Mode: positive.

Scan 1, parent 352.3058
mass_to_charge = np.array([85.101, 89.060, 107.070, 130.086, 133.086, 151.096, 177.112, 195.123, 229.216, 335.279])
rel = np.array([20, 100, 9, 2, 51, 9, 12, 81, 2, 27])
ion = ["C6H13+", "", "C4H11O3+", "", "", "C6H15O4+", "", "C8H19O5+", "", "C18H39O5+"]
ID: Likely formula C18H38O5 ([M+NH4]+, ion C18H42NO5+). Likely class: Organooxygen compounds. (p = 0.99). RT = 621 s.
Structure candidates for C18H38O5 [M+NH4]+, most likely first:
  2-[2-[2-(2-decoxyethoxy)ethoxy]ethoxy]ethanol, CCCCCCCCCCOCCOCCOCCOCCO, p=0.37
  2-[2-[2-[2-(8-methylnonoxy)ethoxy]ethoxy]ethoxy]ethanol, CC(C)CCCCCCCOCCOCCOCCOCCO, p=0.05
  not listed, p=0.58

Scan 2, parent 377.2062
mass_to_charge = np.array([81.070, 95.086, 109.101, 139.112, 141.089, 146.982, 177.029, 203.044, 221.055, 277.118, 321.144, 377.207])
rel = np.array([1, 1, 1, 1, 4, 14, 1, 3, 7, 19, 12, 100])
ion = ["", "", "", "", "C6H14NaO2+", "C2H5NaO4P+", "", "C6H13NaO4P+", "C6H15NaO5P+", "C10H23NaO5P+", "C12H27NaO6P+", "C16H35NaO6P+ (precursor)"]
ID: Likely formula C16H35O6P ([M+Na]+, ion C16H35NaO6P+). Likely class: Organic phosphoric acids and derivatives. (p = 0.99). RT = 622 s.
Structure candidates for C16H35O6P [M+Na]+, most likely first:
  CCCCOCCOP(=O)(OCCCC)OCCOCCCC (in silico), p=0.22
  not listed, p=0.78

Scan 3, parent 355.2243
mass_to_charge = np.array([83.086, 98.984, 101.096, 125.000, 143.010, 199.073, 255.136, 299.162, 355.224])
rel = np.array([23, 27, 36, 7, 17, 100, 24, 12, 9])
ion = ["C6H11+", "H4O4P+", "C6H13O+", "C2H6O4P+", "C2H8O5P+", "C6H16O5P+", "C10H24O5P+", "C12H28O6P+", "C16H36O6P+ (precursor)"]
ID: Likely formula C16H35O6P ([M+H]+, ion C16H36O6P+). Likely class: Organic phosphoric acids and derivatives. (p = 0.99). RT = 622 s.
Structure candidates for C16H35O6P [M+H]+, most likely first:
  CCCCOCCOP(=O)(OCCCC)OCCOCCCC (in silico), p=0.22
  not listed, p=0.78

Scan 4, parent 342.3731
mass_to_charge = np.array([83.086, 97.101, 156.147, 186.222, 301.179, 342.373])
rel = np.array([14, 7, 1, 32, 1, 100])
ion = ["C6H11+", "C7H13+", "", "C12H28N+", "", "C22H48NO+ (precursor)"]
ID: The ion is C22H48NO+. (p = 1.00). RT = 623 s

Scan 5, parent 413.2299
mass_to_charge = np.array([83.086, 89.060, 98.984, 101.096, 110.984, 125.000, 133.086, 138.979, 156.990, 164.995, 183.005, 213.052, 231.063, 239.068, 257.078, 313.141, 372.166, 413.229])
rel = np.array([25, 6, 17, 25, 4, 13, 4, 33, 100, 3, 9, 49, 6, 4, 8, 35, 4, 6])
ion = ["C6H11+", "C4H9O2+", "H4O4P+", "C6H13O+", "CH4O4P+", "C2H6O4P+", "", "C2H4O5P+", "C2H6O6P+", "", "C4H8O6P+", "C6H14O6P+", "C6H16O7P+", "C8H16O6P+", "C8H18O7P+", "C12H26O7P+", "", "C18H38O8P+ (precursor)"]
ID: Likely formula C18H37O8P ([M+H]+, ion C18H38O8P+). (p = 0.95). RT = 624 s.
Structure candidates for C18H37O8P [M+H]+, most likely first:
  CCCCOCCOP(=O)(OCCOCCCC)OCC(=O)OCCCC (in silico), p=0.17
  not listed, p=0.83

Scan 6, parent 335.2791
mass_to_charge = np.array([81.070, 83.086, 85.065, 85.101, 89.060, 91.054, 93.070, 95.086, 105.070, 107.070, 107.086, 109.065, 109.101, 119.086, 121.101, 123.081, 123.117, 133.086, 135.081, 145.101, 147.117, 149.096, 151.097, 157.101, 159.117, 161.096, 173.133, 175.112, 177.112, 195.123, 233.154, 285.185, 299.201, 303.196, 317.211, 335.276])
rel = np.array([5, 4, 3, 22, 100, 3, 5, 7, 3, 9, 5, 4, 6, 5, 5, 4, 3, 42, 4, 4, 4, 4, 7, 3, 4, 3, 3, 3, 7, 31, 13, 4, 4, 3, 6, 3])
ion = ["C6H9+", "", "", "C6H13+", "", "", "C7H9+", "C7H11+", "", "C4H11O3+", "C8H11+", "", "C8H13+", "C9H11+", "C9H13+", "", "", "", "", "", "", "", "C6H15O4+", "", "C12H15+", "", "", "", "", "C8H19O5+", "", "", "", "", "", "C18H39O5+ (precursor)"]
ID: Likely formula C18H38O5 ([M+H]+, ion C18H39O5+). Likely class: Organooxygen compounds. (p = 0.95). RT = 623 s.
Structure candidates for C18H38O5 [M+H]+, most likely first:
  2-[2-[2-(2-decoxyethoxy)ethoxy]ethoxy]ethanol, CCCCCCCCCCOCCOCCOCCOCCO, p=0.30
  2-[2-[2-[2-(3-methylnonoxy)ethoxy]ethoxy]ethoxy]ethanol, CCCCCCC(C)CCOCCOCCOCCOCCO, p=0.07
  2-[2-[2-[2-(8-methylnonoxy)ethoxy]ethoxy]ethoxy]ethanol, CC(C)CCCCCCCOCCOCCOCCOCCO, p=0.06
  2-[2-[2-[2-(7-methylnonoxy)ethoxy]ethoxy]ethoxy]ethanol, CCC(C)CCCCCCOCCOCCOCCOCCO, p=0.03
  not listed, p=0.54

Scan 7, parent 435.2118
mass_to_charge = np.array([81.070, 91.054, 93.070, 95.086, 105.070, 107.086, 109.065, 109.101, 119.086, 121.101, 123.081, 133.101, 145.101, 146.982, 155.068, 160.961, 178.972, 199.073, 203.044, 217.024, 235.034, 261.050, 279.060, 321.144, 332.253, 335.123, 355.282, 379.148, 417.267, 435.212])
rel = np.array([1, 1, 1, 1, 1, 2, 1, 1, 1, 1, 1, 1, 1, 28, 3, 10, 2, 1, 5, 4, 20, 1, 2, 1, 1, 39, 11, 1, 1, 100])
ion = ["", "", "", "", "", "C8H11+", "", "", "", "", "", "", "", "C2H5NaO4P+", "C6H12NaO3+", "C2H3NaO5P+", "C2H5NaO6P+", "", "C6H13NaO4P+", "C6H11NaO5P+", "C6H13NaO6P+", "", "C8H17NaO7P+", "", "", "C12H25NaO7P+", "", "", "", "C18H37NaO8P+ (precursor)"]
ID: Likely formula C18H37O8P ([M+Na]+, ion C18H37NaO8P+). (p = 0.97). RT = 624 s

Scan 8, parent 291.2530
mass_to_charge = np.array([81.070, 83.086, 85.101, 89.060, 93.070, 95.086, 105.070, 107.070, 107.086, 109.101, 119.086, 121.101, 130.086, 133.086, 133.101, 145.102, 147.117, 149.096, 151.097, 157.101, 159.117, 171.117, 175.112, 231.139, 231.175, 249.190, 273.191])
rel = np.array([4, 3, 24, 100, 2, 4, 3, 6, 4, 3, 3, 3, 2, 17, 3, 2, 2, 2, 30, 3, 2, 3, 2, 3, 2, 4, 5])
ion = ["", "", "C6H13+", "", "", "C7H11+", "", "C4H11O3+", "", "", "", "", "", "", "", "", "", "", "C6H15O4+", "", "", "", "", "", "", "", ""]
ID: Likely formula C16H34O4 ([M+H]+, ion C16H35O4+). Likely class: Organooxygen compounds. (p = 0.95). RT = 623 s.
Structure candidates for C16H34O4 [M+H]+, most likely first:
  2-[2-(2-decoxyethoxy)ethoxy]ethanol, CCCCCCCCCCOCCOCCOCCO, p=0.30
  2-[2-[2-(8-methylnonoxy)ethoxy]ethoxy]ethanol, CC(C)CCCCCCCOCCOCCOCCO, p=0.16
  2-[2-[2-(7-methylnonoxy)ethoxy]ethoxy]ethanol, CCC(C)CCCCCCOCCOCCOCCO, p=0.06
  2-[2-[2-(3-methylnonoxy)ethoxy]ethoxy]ethanol, CCCCCCC(C)CCOCCOCCOCCO, p=0.06
  not listed, p=0.42

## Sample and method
Source given for the study: environmental samples
Acquired on: Q Exactive
Material: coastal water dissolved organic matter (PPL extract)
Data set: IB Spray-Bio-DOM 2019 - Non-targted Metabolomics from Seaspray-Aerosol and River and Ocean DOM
